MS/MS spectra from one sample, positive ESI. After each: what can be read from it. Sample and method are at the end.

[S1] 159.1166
91.055, 145 (C7H7+ (loss of C5H8)) | 105.070, 217 (C8H9+ (loss of C4H6)) | 117.070, 305 (C9H9+ (loss of C3H6)) | 119.086, 101 (C9H11+ (loss of C3H4)) | 129.070, 159 (C10H9+ (loss of C2H6)) | 130.078, 55 (C10H10+•) | 131.085, 471 (C10H11+ (loss of C2H4)) | 144.093, 256 (C11H12+•) | 157.101, 44 | 159.117, 1000 (C12H15+ (precursor))
ID: Ion formula C12H15+; adduct and structure open. Confidence 1.00. Energy setting: 27.5.

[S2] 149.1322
65.039, 913 (C5H5+ (loss of C6H12)) | 67.055, 383 (C5H7+ (loss of C6H10)) | 69.071, 266 (C5H9+ (loss of C6H8)) | 79.055, 741 (C6H7+ (loss of C5H10)) | 81.070, 1000 (C6H9+ (loss of C5H8)) | 91.055, 283 (C7H7+ (loss of C4H10)) | 93.070, 940 (C7H9+ (loss of C4H8)) | 107.086, 783 (C8H11+ (loss of C3H6)) | 121.028, 852 | 149.132, 469 (C11H17+ (precursor))
ID: Ion formula C11H17+; adduct and structure open. Confidence 1.00. Energy setting: 27.5.

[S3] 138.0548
92.050, 36 (C6H6N+ (loss of CH2O2)) | 92.058, 17 | 94.066, 216 (C6H8N+ (loss of CO2)) | 96.045, 39 (C5H6NO+ (loss of C2H2O)) | 103.024, 22 | 110.060, 184 (C6H8NO+ (loss of CO)) | 121.035, 18 | 133.017, 21 | 133.034, 97 | 138.055, 1000 (C7H8NO2+ (precursor))
ID: Ion formula C7H8NO2+; adduct and structure open. Confidence 1.00. Energy setting: 27.5.

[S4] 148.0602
56.050, 64 (C3H6N+ (loss of C2H4O4)) | 65.039, 67 | 84.045, 1000 (C4H6NO+ (loss of CH2O2 + H2O)) | 85.029, 30 (C4H5O2+ (loss of CH5NO2)) | 85.048, 21 | 102.055, 164 (C4H8NO2+ (loss of CH2O2)) | 121.029, 90 | 121.040, 21 | 130.050, 87 (C5H8NO3+ (loss of H2O))
ID: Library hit: glutamic acid; C5H9NO4; [M+H]+; NC(CCC(=O)O)C(=O)O. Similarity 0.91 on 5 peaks. Energy setting: 27.5.

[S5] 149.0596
53.039, 242 (C4H5+ (loss of C5H4O2)) | 55.019, 203 (C3H3O+ (loss of C6H6O)) | 65.039, 851 (C5H5+ (loss of C4H4O2)) | 91.055, 925 (C7H7+ (loss of C2H2O2)) | 93.070, 367 (C7H9+ (loss of C2O2)) | 95.050, 391 (C6H7O+ (loss of C3H2O)) | 121.028, 1000 (C7H5O2+ (loss of C2H4)) | 121.040, 236 | 121.065, 359 (C8H9O+ (loss of CO)) | 149.059, 494 (C9H9O2+ (precursor))
ID: Ion formula C9H9O2+; adduct and structure open. Confidence 1.00. Energy setting: 27.5.

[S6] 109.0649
53.039, 113 (C4H5+ (loss of C3H4O)) | 55.019, 60 (C3H3O+ (loss of C4H6)) | 65.039, 61 (C5H5+ (loss of C2H4O)) | 67.055, 366 (C5H7+ (loss of C2H2O)) | 79.055, 472 (C6H7+ (loss of CH2O)) | 81.034, 149 (C5H5O+ (loss of C2H4)) | 81.070, 452 (C6H9+ (loss of CO)) | 91.055, 144 (C7H7+ (loss of H2O)) | 94.042, 44 | 109.065, 1000 (C7H9O+ (precursor))
ID: Likely formula C7H8O ([M+H]+, ion C7H9O+). Confidence 0.97. Energy setting: 27.5.

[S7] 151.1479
55.055, 70 (C4H7+ (loss of C7H12)) | 67.055, 878 (C5H7+ (loss of C6H12)) | 79.055, 74 (C6H7+ (loss of C5H12)) | 81.070, 450 (C6H9+ (loss of C5H10)) | 93.070, 57 (C7H9+ (loss of C4H10)) | 95.086, 1000 (C7H11+ (loss of C4H8)) | 105.070, 47 | 107.086, 46 (C8H11+ (loss of C3H8)) | 109.101, 486 (C8H13+ (loss of C3H6)) | 151.148, 82 (C11H19+ (precursor))
ID: Ion formula C11H19+; adduct and structure open. Confidence 1.00. Energy setting: 27.5.

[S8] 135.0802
55.019, 146 (C3H3O+ (loss of C6H8)) | 69.034, 169 (C4H5O+ (loss of C5H6)) | 79.055, 491 (C6H7+ (loss of C3H4O)) | 91.055, 1000 (C7H7+ (loss of C2H4O)) | 105.070, 285 (C8H9+ (loss of CH2O)) | 107.086, 552 (C8H11+ (loss of CO)) | 109.065, 170 (C7H9O+ (loss of C2H2)) | 115.054, 279 | 117.070, 209 (C9H9+ (loss of H2O)) | 135.081, 411 (C9H11O+ (precursor))
ID: Ion formula C9H11O+; adduct and structure open. Confidence 1.00. Energy setting: 27.5.

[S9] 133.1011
79.055, 140 (C6H7+ (loss of C4H6)) | 91.055, 292 (C7H7+ (loss of C3H6)) | 93.070, 71 (C7H9+ (loss of C3H4)) | 103.055, 90 (C8H7+ (loss of C2H6)) | 105.070, 924 (C8H9+ (loss of C2H4)) | 115.054, 89 | 117.070, 105 (C9H9+ (loss of CH4)) | 118.078, 117 (C9H10+•) | 131.086, 94 | 133.101, 1000 (C10H13+ (precursor))
ID: Ion formula C10H13+; adduct and structure open. Confidence 1.00. Energy setting: 27.5.

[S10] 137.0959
67.055, 431 (C5H7+ (loss of C4H6O)) | 81.070, 322 (C6H9+ (loss of C3H4O)) | 91.055, 348 (C7H7+ (loss of C2H6O)) | 94.042, 270 (C6H6O+•) | 95.086, 303 (C7H11+ (loss of C2H2O)) | 107.049, 233 (C7H7O+ (loss of C2H6)) | 109.101, 379 (C8H13+ (loss of CO)) | 122.036, 396 | 122.073, 1000 (C8H10O+•) | 137.096, 834 (C9H13O+ (precursor))
ID: Likely formula C9H12O ([M+H]+, ion C9H13O+). Confidence 0.95. Energy setting: 27.5.
Ranked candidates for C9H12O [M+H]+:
- Mesitol, Cc1cc(C)c(O)c(C)c1: 0.40
- 2,4,4-trimethylcyclohexa-2,5-dien-1-one, CC1=CC(C)(C)C=CC1=O: 0.20
- 2,3,6-Trimethylphenol, Cc1ccc(C)c(O)c1C: 0.06
- 3,4,5-trimethylphenol, Cc1cc(O)cc(C)c1C: 0.05
- 2,3,5-trimethylphenol, Cc1cc(C)c(C)c(O)c1: 0.04
- other: 0.25

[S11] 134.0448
69.918, 40 | 70.029, 44 (C3H4NO+ (loss of CH2O2 + H2O)) | 74.024, 1000 (C2H4NO2+ (loss of C2H4O2)) | 88.040, 513 (C3H6NO2+ (loss of CH2O2)) | 116.034, 32 | 117.040, 22 | 119.019, 61
ID: [M+H]+ of C4H7NO4: Aspartic acid, NC(CC(=O)O)C(=O)O. Confidence 0.95. Energy setting: 27.5.
Ranked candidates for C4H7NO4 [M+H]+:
- Aspartic acid, NC(CC(=O)O)C(=O)O: 0.95
- other: 0.05

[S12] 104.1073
58.066, 49 (C3H8N+ dimethyliminium) | 59.074, 16 | 60.082, 518 (C3H10N+ protonated trimethylamine) | 104.107, 1000 (C5H14NO+ (precursor))
ID: [M]+ of C5H14NO: Choline, C[N+](C)(C)CCO. Confidence 0.93. Energy setting: 27.5.
Ranked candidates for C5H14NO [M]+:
- Choline, C[N+](C)(C)CCO: 0.93
- other: 0.07

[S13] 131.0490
53.039, 41 | 91.055, 67 | 95.049, 76 | 103.054, 1000 (C8H7+ (loss of CO)) | 104.058, 50 | 113.079, 59 | 116.062, 27 | 131.049, 120 (C9H7O+ (precursor))
ID: Ion formula C9H7O+; adduct and structure open. Confidence 1.00. Energy setting: 27.5.
Ranked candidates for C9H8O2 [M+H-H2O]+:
- Cinnamic acid, O=C(O)C=Cc1ccccc1: 0.30
- other: 0.70

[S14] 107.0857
53.039, 29 | 65.039, 133 (C5H5+ (loss of C3H6)) | 67.055, 25 | 79.055, 190 (C6H7+ (loss of C2H4)) | 80.050, 70 | 91.055, 1000 (C7H7+ (loss of CH4)) | 92.063, 22 | 95.049, 38 | 105.070, 279 | 107.086, 341 (C8H11+ (precursor))
ID: Ion formula C8H11+; adduct and structure open. Confidence 1.00. Energy setting: 27.5.
Ranked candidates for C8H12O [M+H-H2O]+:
- 2,5-dimethylcyclohexa-2,4-dien-1-ol, CC1=CC=C(C)C(O)C1: 0.07
- 1,5-dimethylcyclohexa-2,4-dien-1-ol, CC1=CC=CC(C)(O)C1: 0.06
- 1,4-dimethylcyclohexa-2,4-dien-1-ol, CC1=CCC(C)(O)C=C1: 0.05
- other: 0.82

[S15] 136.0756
80.050, 104 (C5H6N+ (loss of C3H4O)) | 81.070, 97 (C6H9+ (loss of C2HNO)) | 91.055, 1000 (C7H7+ (loss of CH3NO)) | 94.041, 90 | 109.011, 115 | 109.076, 123 | 118.065, 152 (C8H8N+ (loss of H2O)) | 119.036, 167 | 119.049, 212 (C8H7O+ (loss of NH3)) | 136.075, 372 (C8H10NO+ (precursor))
ID: Ion formula C8H10NO+; adduct and structure open. Confidence 1.00. Energy setting: 27.5.

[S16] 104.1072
58.066, 52 (C3H8N+ dimethyliminium) | 59.074, 19 | 60.082, 552 (C3H10N+ protonated trimethylamine) | 87.044, 13 | 104.107, 1000 (C5H14NO+ (precursor))
ID: [M]+ of C5H14NO: Choline, C[N+](C)(C)CCO. Confidence 0.93. Energy setting: 27.5.
Ranked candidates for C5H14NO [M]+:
- Choline, C[N+](C)(C)CCO: 0.93
- other: 0.07

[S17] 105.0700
51.024, 15 | 53.039, 127 (C4H5+ (loss of C4H4)) | 60.081, 16 | 61.085, 26 | 65.039, 72 (C5H5+ (loss of C3H4)) | 77.039, 31 (C6H5+ (loss of C2H4)) | 79.055, 510 (C6H7+ (loss of C2H2)) | 95.050, 247 | 103.055, 333 | 105.070, 1000 (C8H9+ (precursor))
ID: Ion formula C8H9+; adduct and structure open. Confidence 1.00. Energy setting: 27.5.

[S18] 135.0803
79.055, 674 (C6H7+ (loss of C3H4O)) | 91.055, 1000 (C7H7+ (loss of C2H4O)) | 93.070, 280 (C7H9+ (loss of C2H2O)) | 95.050, 145 (C6H7O+ (loss of C3H4)) | 105.070, 272 (C8H9+ (loss of CH2O)) | 107.086, 509 (C8H11+ (loss of CO)) | 109.065, 143 (C7H9O+ (loss of C2H2)) | 115.054, 246 | 117.070, 162 (C9H9+ (loss of H2O)) | 135.081, 419 (C9H11O+ (precursor))
ID: Ion formula C9H11O+; adduct and structure open. Confidence 1.00. Energy setting: 27.5.

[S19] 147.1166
65.039, 71 (C5H5+ (loss of C6H10)) | 67.055, 120 (C5H7+ (loss of C6H8)) | 79.055, 134 (C6H7+ (loss of C5H8)) | 81.070, 117 (C6H9+ (loss of C5H6)) | 91.055, 1000 (C7H7+ (loss of C4H8)) | 93.070, 82 (C7H9+ (loss of C4H6)) | 105.070, 581 (C8H9+ (loss of C3H6)) | 119.049, 426 | 119.086, 388 (C9H11+ (loss of C2H4)) | 147.117, 213 (C11H15+ (precursor))
ID: Ion formula C11H15+; adduct and structure open. Confidence 1.00. Energy setting: 27.5.

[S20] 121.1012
54.035, 196 | 79.055, 598 (C6H7+ (loss of C3H6)) | 81.045, 390 | 82.053, 290 | 91.055, 618 (C7H7+ (loss of C2H6)) | 93.070, 1000 (C7H9+ (loss of C2H4)) | 95.050, 322 | 103.054, 269 | 105.070, 769 (C8H9+ (loss of CH4)) | 121.101, 417 (C9H13+ (precursor))
ID: Ion formula C9H13+; adduct and structure open. Confidence 0.96. Energy setting: 27.5.

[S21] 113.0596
57.034, 1000 (C3H5O+ (loss of C3H4O)) | 67.055, 806 (C5H7+ (loss of CH2O2)) | 69.071, 141 (C5H9+ (loss of CO2)) | 70.029, 263 | 72.938, 207 | 79.055, 121 | 85.065, 421 (C5H9O+ (loss of CO)) | 95.049, 359 (C6H7O+ (loss of H2O)) | 96.008, 148 | 113.060, 261 (C6H9O2+ (precursor))
ID: Ion formula C6H9O2+; adduct and structure open. Confidence 0.99. Energy setting: 27.5.

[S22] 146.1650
58.066, 83 (C3H8N+ (loss of C4H12N2)) | 72.081, 1000 (C4H10N+ (loss of C3H10N2)) | 73.085, 23 | 75.092, 28 (C3H11N2+ (loss of C4H9N)) | 84.081, 123 | 91.055, 119 | 112.112, 228 | 119.049, 105 | 129.138, 26 (C7H17N2+ (loss of NH3))
ID: Level 2: spermidine | C7H19N3 | [M+H]+ | C(CCN)CNCCCN. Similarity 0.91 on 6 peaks. Energy setting: 27.5.

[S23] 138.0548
65.039, 12 (C5H5+ (loss of C2H3NO2)) | 92.050, 41 (C6H6N+ (loss of CH2O2)) | 93.058, 12 | 94.066, 215 (C6H8N+ (loss of CO2)) | 96.045, 41 (C5H6NO+ (loss of C2H2O)) | 103.024, 20 | 110.060, 191 (C6H8NO+ (loss of CO)) | 133.017, 15 | 133.034, 86 | 138.055, 1000 (C7H8NO2+ (precursor))
ID: Ion formula C7H8NO2+; adduct and structure open. Confidence 1.00. Energy setting: 27.5.

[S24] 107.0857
53.039, 78 (C4H5+ (loss of C4H6)) | 65.039, 184 (C5H5+ (loss of C3H6)) | 67.055, 60 (C5H7+ (loss of C3H4)) | 79.055, 594 (C6H7+ (loss of C2H4)) | 80.050, 34 | 91.055, 1000 (C7H7+ (loss of CH4)) | 92.062, 45 | 95.050, 112 | 105.070, 257 | 107.086, 203 (C8H11+ (precursor))
ID: Ion formula C8H11+; adduct and structure open. Confidence 1.00. Energy setting: 27.5.
Ranked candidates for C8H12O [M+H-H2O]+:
- 2,5-dimethylcyclohexa-2,4-dien-1-ol, CC1=CC=C(C)C(O)C1: 0.07
- 1,5-dimethylcyclohexa-2,4-dien-1-ol, CC1=CC=CC(C)(O)C1: 0.06
- 1,4-dimethylcyclohexa-2,4-dien-1-ol, CC1=CCC(C)(O)C=C1: 0.05
- other: 0.82

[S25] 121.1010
53.039, 158 (C4H5+ (loss of C5H8)) | 67.055, 328 (C5H7+ (loss of C4H6)) | 79.055, 1000 (C6H7+ (loss of C3H6)) | 91.055, 381 (C7H7+ (loss of C2H6)) | 93.070, 908 (C7H9+ (loss of C2H4)) | 95.049, 264 | 103.055, 234 | 105.070, 823 (C8H9+ (loss of CH4)) | 119.086, 122 | 121.101, 582 (C9H13+ (precursor))
ID: Ion formula C9H13+; adduct and structure open. Confidence 1.00. Energy setting: 27.5.
Ranked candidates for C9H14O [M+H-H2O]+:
- cyclonona-2,6-dien-1-ol, OC1C=CCCC=CCC1: 0.06
- nona-3,5,7-trien-2-ol, CC=CC=CC=CC(C)O: 0.03
- other: 0.91

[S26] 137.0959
67.055, 348 (C5H7+ (loss of C4H6O)) | 81.070, 154 (C6H9+ (loss of C3H4O)) | 91.055, 204 (C7H7+ (loss of C2H6O)) | 94.042, 422 (C6H6O+•) | 107.049, 280 (C7H7O+ (loss of C2H6)) | 109.101, 338 (C8H13+ (loss of CO)) | 119.086, 153 (C9H11+ (loss of H2O)) | 122.036, 535 | 122.073, 1000 (C8H10O+•) | 137.096, 826 (C9H13O+ (precursor))
ID: Likely formula C9H12O ([M+H]+, ion C9H13O+). Confidence 0.97. Energy setting: 27.5.
Ranked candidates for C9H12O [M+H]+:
- Mesitol, Cc1cc(C)c(O)c(C)c1: 0.40
- 2,4,4-trimethylcyclohexa-2,5-dien-1-one, CC1=CC(C)(C)C=CC1=O: 0.20
- 2,3,6-Trimethylphenol, Cc1ccc(C)c(O)c1C: 0.06
- 3,4,5-trimethylphenol, Cc1cc(O)cc(C)c1C: 0.05
- 2,3,5-trimethylphenol, Cc1cc(C)c(C)c(O)c1: 0.04
- other: 0.25

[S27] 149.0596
53.039, 242 (C4H5+ (loss of C5H4O2)) | 55.019, 203 (C3H3O+ (loss of C6H6O)) | 65.039, 851 (C5H5+ (loss of C4H4O2)) | 91.055, 925 (C7H7+ (loss of C2H2O2)) | 93.070, 367 (C7H9+ (loss of C2O2)) | 95.050, 391 (C6H7O+ (loss of C3H2O)) | 121.028, 1000 (C7H5O2+ (loss of C2H4)) | 121.040, 236 | 121.065, 359 (C8H9O+ (loss of CO)) | 149.059, 494 (C9H9O2+ (precursor))
ID: Ion formula C9H9O2+; adduct and structure open. Confidence 1.00. Energy setting: 27.5.

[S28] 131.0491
53.039, 43 | 91.055, 21 | 95.050, 87 | 103.055, 1000 (C8H7+ (loss of CO)) | 104.058, 40 | 131.049, 128 (C9H7O+ (precursor))
ID: Ion formula C9H7O+; adduct and structure open. Confidence 1.00. Energy setting: 27.5.

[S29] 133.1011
79.055, 146 (C6H7+ (loss of C4H6)) | 91.055, 322 (C7H7+ (loss of C3H6)) | 103.054, 77 (C8H7+ (loss of C2H6)) | 105.070, 1000 (C8H9+ (loss of C2H4)) | 115.054, 72 | 117.070, 73 (C9H9+ (loss of CH4)) | 118.078, 67 | 123.079, 86 | 131.086, 83 | 133.101, 582 (C10H13+ (precursor))
ID: Ion formula C10H13+; adduct and structure open. Confidence 1.00. Energy setting: 27.5.

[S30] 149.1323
65.039, 1000 (C5H5+ (loss of C6H12)) | 67.055, 225 (C5H7+ (loss of C6H10)) | 79.055, 401 (C6H7+ (loss of C5H10)) | 81.070, 588 (C6H9+ (loss of C5H8)) | 93.070, 613 (C7H9+ (loss of C4H8)) | 107.086, 445 (C8H11+ (loss of C3H6)) | 111.044, 195 | 121.028, 941 | 121.040, 248 | 149.132, 256 (C11H17+ (precursor))
ID: Ion formula C11H17+; adduct and structure open. Confidence 1.00. Energy setting: 27.5.

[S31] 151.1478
55.055, 75 (C4H7+ (loss of C7H12)) | 67.055, 872 (C5H7+ (loss of C6H12)) | 79.055, 72 (C6H7+ (loss of C5H12)) | 81.070, 456 (C6H9+ (loss of C5H10)) | 93.070, 61 (C7H9+ (loss of C4H10)) | 95.086, 1000 (C7H11+ (loss of C4H8)) | 105.070, 59 | 107.086, 56 (C8H11+ (loss of C3H8)) | 109.101, 496 (C8H13+ (loss of C3H6)) | 151.148, 92 (C11H19+ (precursor))
ID: Ion formula C11H19+; adduct and structure open. Confidence 1.00. Energy setting: 27.5.

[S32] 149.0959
65.039, 1000 (C5H5+ (loss of C5H8O)) | 91.055, 530 (C7H7+ (loss of C3H6O)) | 93.034, 220 (C6H5O+ (loss of C4H8)) | 93.070, 294 (C7H9+ (loss of C3H4O)) | 105.070, 338 (C8H9+ (loss of C2H4O)) | 116.062, 234 (C9H8+•) | 121.028, 921 | 121.040, 235 | 121.101, 280 (C9H13+ (loss of CO)) | 149.096, 554 (C10H13O+ (precursor))
ID: Ion formula C10H13O+; adduct and structure open. Confidence 1.00. Energy setting: 27.5.

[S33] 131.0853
91.055, 1000 (C7H7+ (loss of C3H4)) | 92.058, 43 | 103.054, 59 (C8H7+ (loss of C2H4)) | 113.079, 24 | 115.054, 89 (C9H7+ (loss of CH4)) | 116.062, 238 (C9H8+•) | 128.062, 21 | 129.070, 146 | 131.085, 789 (C10H11+ (precursor))
ID: Ion formula C10H11+; adduct and structure open. Likely class: Benzene and substituted derivatives. Confidence 1.00. Energy setting: 27.5.

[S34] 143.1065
55.055, 208 (C4H7+ (loss of C4H8O2)) | 57.071, 199 (C4H9+ (loss of C4H6O2)) | 69.034, 543 (C4H5O+ (loss of C4H10O)) | 71.050, 1000 (C4H7O+ (loss of C4H8O)) | 72.081, 195 | 85.065, 367 (C5H9O+ (loss of C3H6O)) | 97.029, 466 | 107.086, 249 (C8H11+ (loss of 2 H2O)) | 125.023, 462 | 128.062, 299
ID: Ion formula C8H15O2+; adduct and structure open. Confidence 0.99. Energy setting: 27.5.

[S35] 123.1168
53.039, 87 (C4H5+ (loss of C5H10)) | 67.055, 404 (C5H7+ (loss of C4H8)) | 79.055, 164 (C6H7+ (loss of C3H8)) | 80.050, 475 | 81.070, 1000 (C6H9+ (loss of C3H6)) | 95.049, 519 | 95.086, 136 (C7H11+ (loss of C2H4)) | 96.045, 310 | 112.039, 234 | 123.117, 109 (C9H15+ (precursor))
ID: Ion formula C9H15+; adduct and structure open. Confidence 1.00. Energy setting: 27.5.

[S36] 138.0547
65.039, 21 (C5H5+ (loss of C2H3NO2)) | 78.034, 34 (C5H4N+ (loss of C2H4O2)) | 79.042, 17 | 96.045, 241 (C5H6NO+ (loss of C2H2O)) | 108.045, 58 (C6H6NO+ (loss of CH2O)) | 110.060, 23 (C6H8NO+ (loss of CO)) | 111.044, 35 | 111.055, 17 | 124.039, 42 (C6H6NO2+ (loss of CH2)) | 138.055, 1000 (C7H8NO2+ (precursor))
ID: Level 3: C7H7NO2 | [M+H]+ | Methyl nicotinate or isomer | c1ncccc1C(=O)OC. Energy setting: 27.5.

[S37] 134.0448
69.918, 40 | 70.029, 44 (C3H4NO+ (loss of CH2O2 + H2O)) | 74.024, 1000 (C2H4NO2+ (loss of C2H4O2)) | 88.040, 513 (C3H6NO2+ (loss of CH2O2)) | 116.034, 32 | 117.040, 22 | 119.019, 61
ID: [M+H]+ of C4H7NO4: Aspartic acid, NC(CC(=O)O)C(=O)O. Confidence 0.95. Energy setting: 27.5.
Ranked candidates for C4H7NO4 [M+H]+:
- Aspartic acid, NC(CC(=O)O)C(=O)O: 0.95
- other: 0.05

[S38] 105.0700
53.039, 152 (C4H5+ (loss of C4H4)) | 65.039, 39 (C5H5+ (loss of C3H4)) | 77.039, 29 (C6H5+ (loss of C2H4)) | 79.055, 532 (C6H7+ (loss of C2H2)) | 80.058, 18 | 91.055, 20 | 95.049, 275 | 96.045, 19 | 103.054, 319 | 105.070, 1000 (C8H9+ (precursor))
ID: Ion formula C8H9+; adduct and structure open. Confidence 1.00. Energy setting: 27.5.

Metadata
Study organism: Bombax ceiba
Instrument: Q Exactive
Project: Reference metabolome of Bombax ceiba, several tissues, redundant spectra removed
